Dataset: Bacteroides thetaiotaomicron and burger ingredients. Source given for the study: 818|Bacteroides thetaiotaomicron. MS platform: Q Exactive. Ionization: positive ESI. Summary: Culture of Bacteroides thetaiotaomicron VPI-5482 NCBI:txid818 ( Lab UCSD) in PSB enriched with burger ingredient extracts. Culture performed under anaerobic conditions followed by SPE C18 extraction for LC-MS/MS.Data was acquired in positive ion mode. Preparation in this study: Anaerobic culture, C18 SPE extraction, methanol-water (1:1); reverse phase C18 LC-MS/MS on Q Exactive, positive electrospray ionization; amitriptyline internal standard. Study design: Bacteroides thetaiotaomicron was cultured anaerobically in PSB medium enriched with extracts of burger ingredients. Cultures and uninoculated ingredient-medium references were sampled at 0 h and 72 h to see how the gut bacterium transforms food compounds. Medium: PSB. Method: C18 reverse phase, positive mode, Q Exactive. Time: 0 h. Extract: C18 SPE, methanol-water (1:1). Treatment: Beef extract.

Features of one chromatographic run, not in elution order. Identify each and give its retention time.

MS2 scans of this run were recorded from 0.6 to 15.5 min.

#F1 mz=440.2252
70.0655 100 C4H8N+
440.2257 68 C18H30N7O6+ precursor
255.1455 14 C11H19N4O3+ (C7H11N3O3 lost)
158.0927 13 C6H12N3O2+
140.0820 10 C6H10N3O+
175.1192 9 C6H15N4O2+
115.0868 9 C5H11N2O+
127.0867 8 C6H11N2O+
112.0872 7 C5H10N3+
244.1292 5 C10H18N3O4+ (C8H12N4O2 lost)
212.1394 5 C10H18N3O2+
155.0818 4 C7H11N2O2+
113.0713 4
116.0707 3
237.1351 2
86.0603 2
213.1237 2
129.1027 2
Which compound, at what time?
C18H30N7O6+; most likely C18H29N7O6 as [M+H]+. No structure assigned. Estimated probability 0.91. RT = 1.4 min.
Structure candidates for C18H29N7O6 [M+H]+, most likely first: N=C(N)NCCCC(NC(=O)C1CCCN1C(=O)CNC(=O)C1CCC(=O)N1)C(=O)O (in silico) 0.16; something else 0.84

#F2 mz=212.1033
212.1033 100 C9H14N3O3+ precursor
109.0761 87 C6H9N2+ (C3H5NO3 lost)
84.0810 47 C5H10N+ (C4H4N2O3 lost)
195.0765 45 C9H11N2O3+ (NH3 lost)
86.0966 38 C5H12N+ (C4H2N2O3 lost)
129.1023 22 C6H13N2O+ (C3HNO2 lost)
120.0809 21 C8H10N+ (CH4N2O3 lost)
153.0659 21 C7H9N2O2+ (C2H5NO lost)
170.0926 19 C7H12N3O2+ (C2H2O lost)
125.0710 19 C6H9N2O+ (C3H5NO2 lost)
136.0759 17 C8H10NO+ (CH4N2O2 lost)
166.0978 15 C8H12N3O+ (CH2O2 lost)
70.0655 14 C4H8N+ (C5H6N2O3 lost)
168.1133 13 C8H14N3O+ (CO2 lost)
110.0714 12 C5H8N3+ (C4H6O3 lost)
96.0683 11
194.0927 9 C9H12N3O2+ (H2O lost)
124.0871 9 C6H10N3+ (C3H4O3 lost)
126.1026 8 C6H12N3+ (C3H2O3 lost)
119.0493 7 C8H7O+ (CH7N3O2 lost)
84.0446 6 C4H6NO+ (C5H8N2O2 lost)
147.1131 5
Annotation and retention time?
Ion formula C9H14N3O3+; adduct and structure open. Class: Carboxylic acids and derivatives. Possibly formed in the source. Estimated probability 1.00. RT = 1.1 min

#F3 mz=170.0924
170.0925 100 C7H12N3O2+ precursor
109.0761 55 C6H9N2+ (CH3NO2 lost)
96.0682 34
126.1026 26 C6H12N3+ (CO2 lost)
124.0870 19 C6H10N3+ (CH2O2 lost)
97.0761 11 C5H9N2+ (C2H3NO2 lost)
142.0350 11
125.0710 5 C6H9N2O+ (CH3NO lost)
119.0190 5
105.0034 4
110.0714 3 C5H8N3+ (C2H4O2 lost)
83.0605 3 C4H7N2+ (C3H5NO2 lost)
153.0657 2 C7H9N2O2+ (NH3 lost)
95.0604 2
129.0204 2
86.9928 1
128.0194 1
124.0243 1
147.0140 1
101.0084 1
What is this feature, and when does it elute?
Ion formula C7H12N3O2+; adduct and structure open. Class: Carboxylic acids and derivatives. Possibly formed in the source. Estimated probability 1.00. RT = 1.0 min

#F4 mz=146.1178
146.1176 100 C7H16NO2+ precursor
87.0442 63 C4H7O2+ (C3H9N lost)
60.0813 33 C3H10N+ (C4H6O2 lost)
What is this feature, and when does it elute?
Ion formula C7H16NO2+; adduct and structure open. Estimated probability 1.00. RT = 0.6 min.
Structure candidates for C7H16NO2 [M]+, most likely first: Deoxycarnitine, C[N+](C)(C)CCCC(=O)O 0.22; Acetylcholine, CC(=O)OCC[N+](C)(C)C 0.22; something else 0.56

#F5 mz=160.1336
160.1334 100 C8H18NO2+ precursor
101.0598 35 C5H9O2+ (C3H9N lost)
60.0813 24 C3H10N+ (C5H8O2 lost)
55.0548 8 C4H7+ (C4H11NO2 lost)
113.9638 3
83.0493 3 C5H7O+ (C3H11NO lost)
59.0497 1
Identity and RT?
Ion formula C8H18NO2+; adduct and structure open. Estimated probability 1.00. RT = 0.6 min

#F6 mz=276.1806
85.0286 100 C4H5O2+ (C9H21NO3 lost)
276.1810 84 C13H26NO5+ precursor
86.0966 20 C5H12N+ (C8H14O5 lost)
60.0813 14 C3H10N+
145.0496 11 C6H9O4+ (C7H17NO lost)
217.1073 9 C10H17O5+ (C3H9N lost)
69.0703 9 C5H9+
70.0656 8 C4H8N+
103.0392 8 C4H7O3+ (C9H19NO2 lost)
115.0754 8 C6H11O2+ (C7H15NO3 lost)
116.0707 5 C5H10NO2+ (C8H16O3 lost)
138.0550 4 C7H8NO2+ (C6H18O3 lost)
72.0811 4 C4H10N+
144.1022 4
110.0714 4
120.0809 3
97.0649 3
129.1026 3
136.0758 3
199.0973 2
84.0811 2
259.1446 2
Identity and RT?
[M+H]+ of CAR 6:0;O, C13H25NO5 (rule-based lipid annotation). RT = 1.9 min

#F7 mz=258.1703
258.1704 100 C13H24NO4+ precursor
58.0657 62 C3H8N+
123.1169 26 C9H15+ (C4H9NO4 lost)
86.0966 13 C5H12N+ (C8H12O4 lost)
84.0810 6 C5H10N+ (C8H14O4 lost)
81.0702 6 C6H9+ (C7H15NO4 lost)
70.0655 5 C4H8N+ (C9H16O4 lost)
72.0811 4 C4H10N+ (C9H14O4 lost)
140.1434 4 C9H18N+ (C4H6O4 lost)
129.1024 3
253.1658 2
110.0715 2
69.0704 1
101.0233 1
What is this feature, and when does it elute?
C13H24NO4+; most likely C13H23NO4 as [M+H]+. No structure assigned. Estimated probability 0.99. RT = 1.8 min.
Structure candidates for C13H23NO4 [M+H]+, most likely first: 4-oxo-4-(2,2,6,6-tetramethylpiperidin-4-yl)oxybutanoic acid, CC1(C)CC(OC(=O)CCC(=O)O)CC(C)(C)N1 0.49; 4-oxo-4-(1,5,6,6-tetramethylpiperidin-2-yl)oxybutanoic acid, CC1CCC(OC(=O)CCC(=O)O)N(C)C1(C)C 0.04; COC(=O)CC(=O)OC1CC(C)(C)NC(C)(C)C1 0.04; 4-oxo-4-(2,2,3,3-tetramethylpiperidin-1-yl)oxybutanoic acid, CC1(C)CCCN(OC(=O)CCC(=O)O)C1(C)C 0.04; something else 0.39

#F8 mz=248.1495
85.0286 100 C4H5O2+ (C7H17NO3 lost)
248.1495 76 C11H22NO5+ precursor
103.0390 16 C4H7O3+ (C7H15NO2 lost)
189.0758 15 C8H13O5+ (C3H9N lost)
60.0813 13 C3H10N+ (C8H12O5 lost)
87.0442 5
145.0497 4
144.1020 4 C7H14NO2+ (C4H8O3 lost)
70.0655 2
What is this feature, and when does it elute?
Lipid CAR 4:0;O (C11H21NO5, [M+H]+), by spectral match. The places of the oxygens and of any double bond are not determined. RT = 1.1 min

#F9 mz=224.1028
180.1133 100 C9H14N3O+ (CO2 lost)
224.1032 95 C10H14N3O3+ precursor
150.1028 84 C8H12N3+ (C2H2O3 lost)
110.0714 80 C5H8N3+ (C5H6O3 lost)
109.0761 46 C6H9N2+ (C4H5NO3 lost)
95.0604 37 C5H7N2+ (C5H7NO3 lost)
86.0602 31 C4H8NO+ (C6H6N2O2 lost)
152.0819 27 C7H10N3O+ (C3H4O2 lost)
72.0811 26 C4H10N+ (C6H4N2O3 lost)
84.0810 20 C5H10N+ (C5H4N2O3 lost)
178.0977 18 C9H12N3O+ (CH2O2 lost)
83.0605 15 C4H7N2+ (C6H7NO3 lost)
124.0872 15 C6H10N3+ (C4H4O3 lost)
129.1023 14
196.1084 12 C9H14N3O2+ (CO lost)
162.1024 11 C9H12N3+ (CH2O3 lost)
98.0600 7 C5H8NO+ (C5H6N2O2 lost)
156.0767 7 C6H10N3O2+ (C4H4O lost)
111.0554 7 C5H7N2O+ (C5H7NO2 lost)
137.0712 7 C7H9N2O+ (C3H5NO2 lost)
133.0761 6 C8H9N2+ (C2H5NO3 lost)
121.0764 6 C7H9N2+ (C3H5NO3 lost)
What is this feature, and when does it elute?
Ion formula C10H14N3O3+; adduct and structure open. Estimated probability 0.95. RT = 1.0 min

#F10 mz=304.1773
304.1771 100 C15H22N5O2+ precursor
245.1288 79 C14H17N2O2+ (CH5N3 lost)
217.1339 23 C13H17N2O+ (C2H5N3O lost)
287.1505 13 C15H19N4O2+ (NH3 lost)
86.0966 13 C5H12N+
145.0973 12 C6H13N2O2+ (C9H9N3 lost)
173.0922 10
70.0655 8 C4H8N+
215.0851 6
98.0601 5 C5H8NO+
244.1447 5 C14H18N3O+ (CH4N2O lost)
120.0809 5 C8H10N+ (C7H12N4O2 lost)
72.0811 5 C4H10N+
100.0759 4 C5H10NO+
74.0603 4 C3H8NO+
132.1021 4 C6H14NO2+ (C9H8N4 lost)
127.0866 4 C6H11N2O+ (C9H11N3O lost)
60.0562 3
200.1070 3
110.0713 3
216.1506 2
84.0810 2
What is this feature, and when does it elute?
Best ion formula, uncertain: C15H22N5O2+. Estimated probability 0.74. RT = 1.8 min.
Structure candidates for C15H21N5O2 [M+H]+, most likely first: N=C(N)NCCCC1NC(=O)C(Cc2ccccc2)NC1=O 0.17; something else 0.83

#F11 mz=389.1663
110.0714 100 C5H8N3+
305.1247 85
156.0769 77 C6H10N3O2+
335.1355 53 C15H19N4O5+ (3 H2O lost)
210.0875 45 C9H12N3O3+ (C6H13NO5 lost)
150.0551 44 C8H8NO2+
180.0648 32
198.0752 31 C7H10N4O3+•
168.0658 27 C8H10NO3+
138.0552 21 C7H8NO2+
353.1466 20 C15H21N4O6+ (2 H2O lost)
389.1673 17 C15H25N4O8+ precursor
164.0824 13 C8H10N3O+
317.1240 13
227.1141 12 C9H15N4O3+ (C6H10O5 lost)
162.0555 10 C9H8NO2+
271.1187 10
152.0821 9 C7H10N3O+
108.0446 9 C6H6NO+
126.0551 9 C6H8NO2+
371.1551 8 C15H23N4O7+ (H2O lost)
216.0868 7 C9H14NO5+ (C6H11N3O3 lost)
Annotation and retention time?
C15H25N4O8+; most likely C15H24N4O8 as [M+H]+. No structure assigned. Estimated probability 0.99. RT = 1.0 min.
Structure candidates for C15H24N4O8 [M+H]+, most likely first: O=C(CCNCC(=O)C(O)C(O)C(O)CO)NC(Cc1cnc[nH]1)C(=O)O (in silico) 0.17; O=C(CCNCC1(O)OC(CO)C(O)C1O)NC(Cc1cnc[nH]1)C(=O)O (in silico) 0.03; something else 0.80

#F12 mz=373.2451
373.2451 100 C17H33N4O5+ precursor
100.0758 45 C5H10NO+
343.2344 39 C16H31N4O4+ (CH2O lost)
88.0758 24 C4H10NO+
70.0655 21 C4H8N+
84.0810 16 C5H10N+
245.1499 15 C11H21N2O4+ (C6H12N2O lost)
158.0814 13 C7H12NO3+
129.1023 7 C6H13N2O+
58.0657 7 C3H8N+
128.0707 5 C6H10NO2+
314.1712 5 C14H24N3O5+ (C3H9N lost)
140.0707 4 C7H10NO2+
60.0813 3 C3H10N+
186.0763 3 C8H12NO4+ (C9H21N3O lost)
244.1658 3 C11H22N3O3+ (C6H11NO2 lost)
147.1131 2 C6H15N2O2+
86.0602 2 C4H8NO+
241.1302 2 C10H17N4O3+ (C7H16O2 lost)
130.0864 2 C6H12NO2+
319.1401 2
215.1395 2 C10H19N2O3+ (C7H14N2O2 lost)
Annotation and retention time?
Ion formula C17H33N4O5+; adduct and structure open. Estimated probability 0.93. RT = 1.0 min

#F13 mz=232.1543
85.0286 100 C4H5O2+ (C7H17NO2 lost)
232.1547 42 C11H22NO4+ precursor
86.0966 20
173.0811 16 C8H13O4+ (C3H9N lost)
87.0999 15
60.0813 11 C3H10N+ (C8H12O4 lost)
144.1021 2 C7H14NO2+ (C4H8O2 lost)
Identity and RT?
CAR 4:0, C11H22NO4, [M]+ (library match). The spectrum gives chain length, not branching or attachment site. RT = 1.6 min

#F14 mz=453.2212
227.1141 100 C9H15N4O3+
210.0876 39 C9H12N3O3+
110.0714 34 C5H8N3+
156.0770 25 C6H10N3O2+
181.1084 7 C8H13N4O+
180.0769 6 C8H10N3O2+
209.1039 6 C9H13N4O2+
164.0820 5 C8H10N3O+
70.0656 4
152.0819 3
129.1024 3
84.0809 3
192.0773 3
122.0712 3
138.0658 2
Identity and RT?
Ion formula C18H29N8O6+; adduct and structure open. Class: Peptidomimetics. Estimated probability 1.00. RT = 1.1 min

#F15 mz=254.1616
254.1614 100 C11H20N5O2+ precursor
195.1130 86 C10H15N2O2+ (CH5N3 lost)
194.1291 16 C10H16N3O+ (CH4N2O lost)
110.0714 14 C5H8N3+ (C6H12N2O2 lost)
70.0654 8 C4H8N+ (C7H12N4O2 lost)
84.0447 7 C4H6NO+ (C7H14N4O lost)
237.1349 7 C11H17N4O2+ (NH3 lost)
167.1175 5 C9H15N2O+ (C2H5N3O lost)
86.0965 4 C5H12N+ (C6H8N4O2 lost)
84.0810 4 C5H10N+ (C6H10N4O2 lost)
120.0806 3
170.9141 3
129.1022 3
111.0743 2
98.0601 2
220.1087 2
156.0768 2
125.0709 2
137.0458 2
197.0563 2
230.9353 2
Identity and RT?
Ion formula C11H20N5O2+; adduct and structure open. Estimated probability 1.00. RT = 1.4 min

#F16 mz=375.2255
72.0811 100 C4H10N+
86.0966 44 C5H12N+
171.1130 21 C8H15N2O2+
129.1024 19 C6H13N2O+
205.1183 14 C8H17N2O4+ (C8H14N2O2 lost)
157.0974 11 C7H13N2O2+
270.1815 11 C13H24N3O3+ (C3H7NO3 lost)
225.1602 11 C12H21N2O2+ (C4H10N2O4 lost)
143.1181 8 C7H15N2O+
120.0812 5 C8H10N+
244.1295 4
70.0655 4
375.2260 3 C16H31N4O6+ precursor
55.0547 3
227.1028 2
106.0498 2
262.1406 2
69.0704 2
Annotation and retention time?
Ion formula C16H31N4O6+; adduct and structure open. Estimated probability 0.90. RT = 2.0 min

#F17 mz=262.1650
85.0286 100 C4H5O2+ (C8H19NO3 lost)
262.1653 77 C12H24NO5+ precursor
145.0497 17 C6H9O4+ (C6H15NO lost)
60.0813 12 C3H10N+
70.0655 11 C4H8N+ (C8H16O5 lost)
103.0391 5 C4H7O3+ (C8H17NO2 lost)
86.0967 4 C5H12N+ (C7H12O5 lost)
110.0714 4
84.0810 4
144.1019 3
203.0910 3
185.0806 3
129.1024 3
59.0497 3
101.0600 3
72.0812 2
Which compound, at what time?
Fragments are those of a acylcarnitine. Mass fits CAR 5:0;O, C12H23NO5, as [M+H]+. The places of the oxygens and of any double bond are not determined. RT = 1.4 min

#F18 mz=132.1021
86.0966 100 C5H12N+ (CH2O2 lost)
90.0551 37 C3H8NO2+ (C3H6 lost)
132.1019 3 C6H14NO2+ precursor
What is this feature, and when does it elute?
C6H14NO2+; most likely C6H13NO2 as [M+H]+. No structure assigned. Class: Carboxylic acids and derivatives. Estimated probability 0.98. RT = 1.5 min.
Structure candidates for C6H13NO2 [M+H]+, most likely first: Leucine, CC(C)CC(N)C(=O)O 0.28; Isoleucine, CCC(C)C(N)C(=O)O 0.06; something else 0.66

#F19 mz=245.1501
245.1497 100 C11H21N2O4+ precursor
86.0965 70 C5H12N+ (C6H9NO4 lost)
70.0654 10 C4H8N+ (C7H13NO4 lost)
100.0757 6 C5H10NO+ (C6H11NO3 lost)
60.0812 5 C3H10N+ (C8H11NO4 lost)
140.0706 4 C7H10NO2+ (C4H11NO2 lost)
69.0702 3 C5H9+ (C6H12N2O4 lost)
181.0971 2
58.0656 2
84.0809 2
132.1019 2
129.1022 2
72.0811 2
158.0813 2
114.0549 2
Identity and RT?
C11H21N2O4+; most likely C11H20N2O4 as [M+H]+. No structure assigned. Estimated probability 0.87. RT = 1.1 min

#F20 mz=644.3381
70.0656 100 C4H8N+
86.0602 38 C4H8NO+
175.1195 31 C6H15N4O2+
171.0775 26 C7H11N2O3+
86.0967 21 C5H12N+
143.1182 20 C7H15N2O+
158.0927 15 C6H12N3O2+
116.0708 13 C5H10NO2+
143.0815 12 C6H11N2O2+
244.1658 11 C11H22N3O3+
84.0810 11 C5H10N+
129.1026 10 C6H13N2O+
644.3406 10 C26H46N9O10+ precursor
330.1119 9
72.0811 9 C4H10N+
457.2024 9 C13H29N8O10+ (C13H17N lost)
115.0869 7 C5H11N2O+
147.1129 7 C6H15N2O2+
300.1191 7 C12H18N3O6+
566.0491 7
56.0502 7 C3H6N+
127.0865 7 C6H11N2O+
Annotation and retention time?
C26H46N9O10+; most likely C26H45N9O10 as [M+H]+. No structure assigned. Estimated probability 0.95. RT = 1.5 min

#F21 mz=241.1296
241.1296 100 C10H17N4O3+ precursor
109.0761 45 C6H9N2+ (C4H8N2O3 lost)
170.0925 37 C7H12N3O2+ (C3H5NO lost)
126.1026 18 C6H12N3+ (C4H5NO3 lost)
224.1031 15 C10H14N3O3+ (NH3 lost)
124.0870 11 C6H10N3+ (C4H7NO3 lost)
153.0659 10 C7H9N2O2+ (C3H8N2O lost)
197.1397 8 C9H17N4O+ (CO2 lost)
180.1132 6 C9H14N3O+ (CH3NO2 lost)
168.1132 6 C8H14N3O+ (C2H3NO2 lost)
110.0713 5 C5H8N3+ histidine immonium
150.1027 5 C8H12N3+ (C2H5NO3 lost)
156.0769 5
212.1031 4 C9H14N3O3+ (CH3N lost)
96.0681 4
95.0604 3 C5H7N2+ (C5H10N2O3 lost)
179.1292 3 C9H15N4+ (CH2O3 lost)
194.0925 3 C9H12N3O2+ (CH5NO lost)
97.0761 2 C5H9N2+ (C5H8N2O3 lost)
178.0975 2
104.9924 1
136.0871 1 C7H10N3+ (C3H7NO3 lost)
Which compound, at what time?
Neutral formula C10H16N4O3 ([M+H]+); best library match Anserine, SMILES N(C(=O)CCN)C(Cc1cncn1C)C(=O)O. RT = 1.0 min

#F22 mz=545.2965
215.1395 100 C10H19N2O3+
70.0655 62 C4H8N+
230.1138 56 C9H16N3O4+
74.0604 29 C3H8NO+
119.0816 24 C4H11N2O2+
316.1871 21 C14H26N3O5+
331.1620 18 C13H23N4O6+
195.0762 13 C9H11N2O3+
213.0874 9 C9H13N2O4+
153.1023 9 C8H13N2O+
84.0445 8 C4H6NO+
199.1083 8 C9H15N2O3+
298.1766 6 C14H24N3O4+
171.1130 6 C8H15N2O2+
252.0982 6 C11H14N3O4+
181.0978 5 C9H13N2O2+
212.1032 4 C9H14N3O3+
86.0966 4
155.0821 4
86.0603 3
127.0868 3
296.1249 3
What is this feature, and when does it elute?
C23H41N6O9+; most likely C23H40N6O9 as [M+H]+. No structure assigned. Estimated probability 0.97. RT = 1.8 min
